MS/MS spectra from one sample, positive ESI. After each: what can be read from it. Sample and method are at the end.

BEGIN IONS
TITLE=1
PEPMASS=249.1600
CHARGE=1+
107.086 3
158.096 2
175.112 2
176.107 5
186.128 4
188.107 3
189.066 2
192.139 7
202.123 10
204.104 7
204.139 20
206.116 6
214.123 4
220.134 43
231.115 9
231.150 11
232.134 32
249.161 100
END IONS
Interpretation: Composition C14H21N2O2+; not identified further. Eluted at 87 s.
Peak assignments: 249.161: precursor | 232.134: C14H18NO2+ loss of NH3 | 231.150: C14H19N2O+ loss of H2O | 220.134: C13H18NO2+ loss of CH3N | 214.123: C14H16NO+ loss of H2O + NH3 | 204.139: C13H18NO+ loss of CH3NO | 202.123: C13H16NO+ loss of CH5NO | 192.139: C12H18NO+ loss of C2H3NO | 188.107: C12H14NO+ loss of C2H7NO | 186.128: C13H16N+ loss of CH5NO2 | 176.107: C11H14NO+ loss of C3H7NO | 175.112: C12H15O+ loss of C2H6N2O | 158.096: C11H12N+ loss of C3H9NO2 | 107.086: C8H11+

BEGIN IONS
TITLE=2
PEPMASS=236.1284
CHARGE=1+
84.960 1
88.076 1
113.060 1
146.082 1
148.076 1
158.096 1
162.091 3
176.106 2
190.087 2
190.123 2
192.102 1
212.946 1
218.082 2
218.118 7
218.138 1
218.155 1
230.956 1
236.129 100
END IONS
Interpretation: Composition C13H18NO3+; not identified further. Eluted at 92 s.
Peak assignments: 236.129: precursor | 218.118: C13H16NO2+ loss of H2O | 192.102: C11H14NO2+ loss of C2H4O | 190.123: C12H16NO+ loss of CH2O2 | 190.087: C11H12NO2+ loss of C2H6O | 162.091: C10H12NO+ loss of C3H6O2 | 158.096: C11H12N+ loss of C2H6O3 | 148.076: C9H10NO+ loss of C4H8O2 | 146.082: C6H12NO3+ loss of C7H6 | 113.060: C6H9O2+ | 88.076: C4H10NO+

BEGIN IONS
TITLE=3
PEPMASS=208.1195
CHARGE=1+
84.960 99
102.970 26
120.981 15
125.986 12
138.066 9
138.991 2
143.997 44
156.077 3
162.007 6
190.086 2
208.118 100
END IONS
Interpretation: Unassigned. Eluted at 84 s.

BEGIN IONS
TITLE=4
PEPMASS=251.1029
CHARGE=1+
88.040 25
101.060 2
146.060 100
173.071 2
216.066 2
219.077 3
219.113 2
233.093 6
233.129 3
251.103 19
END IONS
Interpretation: C12H15N2O4+; most likely C12H14N2O4 as [M+H]+. No structure assigned. Eluted at 120 s.
Peak assignments: 251.103: precursor | 233.093: C12H13N2O3+ loss of H2O | 146.060: C9H8NO+ | 88.040: C3H6NO2+
Chance of each structure for C12H14N2O4 [M+H]+: COC(=O)C(N)CC1(O)C(=O)Nc2ccccc21 (in silico) (0.10) | something else (0.90)

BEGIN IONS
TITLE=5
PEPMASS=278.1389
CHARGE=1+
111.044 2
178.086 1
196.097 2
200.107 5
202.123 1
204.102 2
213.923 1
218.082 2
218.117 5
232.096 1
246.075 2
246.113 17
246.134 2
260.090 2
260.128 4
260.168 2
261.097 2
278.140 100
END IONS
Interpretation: Composition C15H20NO4+; not identified further. Eluted at 117 s.
Peak assignments: 278.140: precursor | 260.128: C15H18NO3+ loss of H2O | 246.113: C14H16NO3+ loss of CH4O | 218.117: C13H16NO2+ loss of C2H4O2 | 218.082: C12H12NO3+ loss of C3H8O | 204.102: C12H14NO2+ loss of C3H6O2 | 202.123: C13H16NO+ loss of C2H4O3 | 200.107: C13H14NO+ loss of C2H6O3 | 196.097: C10H14NO3+ loss of C5H6O | 178.086: C10H12NO2+ | 111.044: C6H7O2+

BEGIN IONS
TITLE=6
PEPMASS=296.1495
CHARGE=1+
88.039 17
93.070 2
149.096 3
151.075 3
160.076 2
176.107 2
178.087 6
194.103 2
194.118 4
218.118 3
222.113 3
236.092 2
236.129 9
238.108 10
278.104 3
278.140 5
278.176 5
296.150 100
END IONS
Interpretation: Composition C15H22NO5+; not identified further. Eluted at 111 s.
Peak assignments: 296.150: precursor | 238.108: C12H16NO4+ loss of C3H6O | 236.129: C13H18NO3+ loss of C2H4O2 | 236.092: C12H14NO4+ loss of C3H8O | 222.113: C12H16NO3+ loss of C3H6O2 | 218.118: C13H16NO2+ loss of C2H6O3 | 194.118: C11H16NO2+ | 194.103: C7H16NO5+ | 178.087: C10H12NO2+ | 176.107: C11H14NO+ | 160.076: C10H10NO+ | 151.075: C9H11O2+ | 149.096: C10H13O+ | 93.070: C7H9+ | 88.039: C3H6NO2+

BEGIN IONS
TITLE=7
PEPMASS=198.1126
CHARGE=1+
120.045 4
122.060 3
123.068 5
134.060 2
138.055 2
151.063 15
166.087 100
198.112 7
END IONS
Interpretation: C10H16NO3+; most likely C10H15NO3 as [M+H]+. No structure assigned. Eluted at 123 s.
Peak assignments: 198.112: precursor | 166.087: C9H12NO2+ loss of CH4O | 151.063: C8H9NO2+• | 120.045: C7H6NO+ loss of C3H10O2

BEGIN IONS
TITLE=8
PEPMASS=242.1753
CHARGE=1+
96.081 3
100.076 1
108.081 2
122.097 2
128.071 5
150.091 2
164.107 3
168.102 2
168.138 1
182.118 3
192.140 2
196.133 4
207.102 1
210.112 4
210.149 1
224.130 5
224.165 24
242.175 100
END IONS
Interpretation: Composition C13H24NO3+; not identified further. Eluted at 124 s.
Peak assignments: 242.175: precursor | 224.165: C13H22NO2+ loss of H2O | 210.149: C12H20NO2+ loss of CH4O | 196.133: C11H18NO2+ loss of C2H6O | 182.118: C10H16NO2+ loss of C3H8O | 168.138: C10H18NO+ loss of C3H6O2 | 168.102: C9H14NO2+ loss of C4H10O | 164.107: C10H14NO+ loss of C3H10O2 | 128.071: C6H10NO2+ | 122.097: C8H12N+ | 108.081: C7H10N+ | 100.076: C5H10NO+ | 96.081: C6H10N+

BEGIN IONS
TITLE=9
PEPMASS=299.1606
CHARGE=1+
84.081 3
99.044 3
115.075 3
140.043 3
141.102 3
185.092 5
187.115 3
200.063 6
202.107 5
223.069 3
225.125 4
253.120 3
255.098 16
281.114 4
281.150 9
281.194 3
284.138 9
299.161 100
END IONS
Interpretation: C14H23N2O5+; most likely C14H22N2O5 as [M+H]+. No structure assigned. Eluted at 124 s.
Peak assignments: 299.161: precursor | 284.138: C13H20N2O5+• | 281.150: C14H21N2O4+ loss of H2O | 255.098: C11H15N2O5+ loss of C3H8 | 202.107: C9H16NO4+ loss of C5H7NO | 185.092: C8H13N2O3+ | 141.102: C7H13N2O+ | 115.075: C6H11O2+ | 99.044: C5H7O2+ | 84.081: C5H10N+

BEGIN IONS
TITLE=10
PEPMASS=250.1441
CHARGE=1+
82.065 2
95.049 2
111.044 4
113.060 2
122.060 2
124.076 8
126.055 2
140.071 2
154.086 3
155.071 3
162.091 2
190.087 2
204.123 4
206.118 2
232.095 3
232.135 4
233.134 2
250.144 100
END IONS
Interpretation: Composition C14H20NO3+; not identified further. Eluted at 70 s.
Peak assignments: 250.144: precursor | 206.118: C12H16NO2+ loss of C2H4O | 190.087: C11H12NO2+ loss of C3H8O | 162.091: C10H12NO+ loss of C4H8O2 | 155.071: C8H11O3+ loss of C6H9N | 154.086: C8H12NO2+ loss of C6H8O | 140.071: C7H10NO2+ | 126.055: C6H8NO2+ | 124.076: C7H10NO+ | 122.060: C7H8NO+ | 113.060: C6H9O2+ | 111.044: C6H7O2+ | 95.049: C6H7O+ | 82.065: C5H8N+

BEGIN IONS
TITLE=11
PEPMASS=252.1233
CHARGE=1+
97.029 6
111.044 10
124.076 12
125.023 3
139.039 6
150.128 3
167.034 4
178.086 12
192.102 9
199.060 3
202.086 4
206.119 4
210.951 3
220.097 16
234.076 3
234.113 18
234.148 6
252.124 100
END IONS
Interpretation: Composition C13H18NO4+; not identified further. Eluted at 95 s.
Peak assignments: 252.124: precursor | 234.113: C13H16NO3+ loss of H2O | 220.097: C12H14NO3+ loss of CH4O | 206.119: C12H16NO2+ loss of CH2O2 | 202.086: C12H12NO2+ loss of CH6O2 | 192.102: C11H14NO2+ loss of C2H4O2 | 178.086: C10H12NO2+ loss of C3H6O2 | 167.034: C8H7O4+ loss of C5H11N | 150.128: C10H16N+ | 139.039: C7H7O3+ | 125.023: C6H5O3+ | 124.076: C7H10NO+ | 111.044: C6H7O2+ | 97.029: C5H5O2+

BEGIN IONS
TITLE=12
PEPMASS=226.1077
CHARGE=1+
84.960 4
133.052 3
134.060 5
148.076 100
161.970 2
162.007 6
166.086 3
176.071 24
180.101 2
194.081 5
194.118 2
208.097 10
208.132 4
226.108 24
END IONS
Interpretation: Composition C11H16NO4+; not identified further. Eluted at 74 s.
Peak assignments: 226.108: precursor | 208.097: C11H14NO3+ loss of H2O | 194.081: C10H12NO3+ loss of CH4O | 176.071: C10H10NO2+ loss of CH6O2 | 148.076: C9H10NO+ loss of C2H6O3 | 134.060: C8H8NO+ loss of C3H8O3

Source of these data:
Source given for the study: environmental samples
Instrument: Q Exactive
Preparation in this study: Seawater acidified, solid phase extraction on PPL cartridges, eluted with 100% methanol; reverse phase C18 LC-MS on Q Exactive, positive electrospray.
This injection: material: dissolved organic matter from seawater (PPL extract); method: C18 reverse phase, Q Exactive, positive ESI; extract: solid phase extraction (PPL), methanol; setting: Station M
Project: Lab ETNP 2017 and 2018
Repository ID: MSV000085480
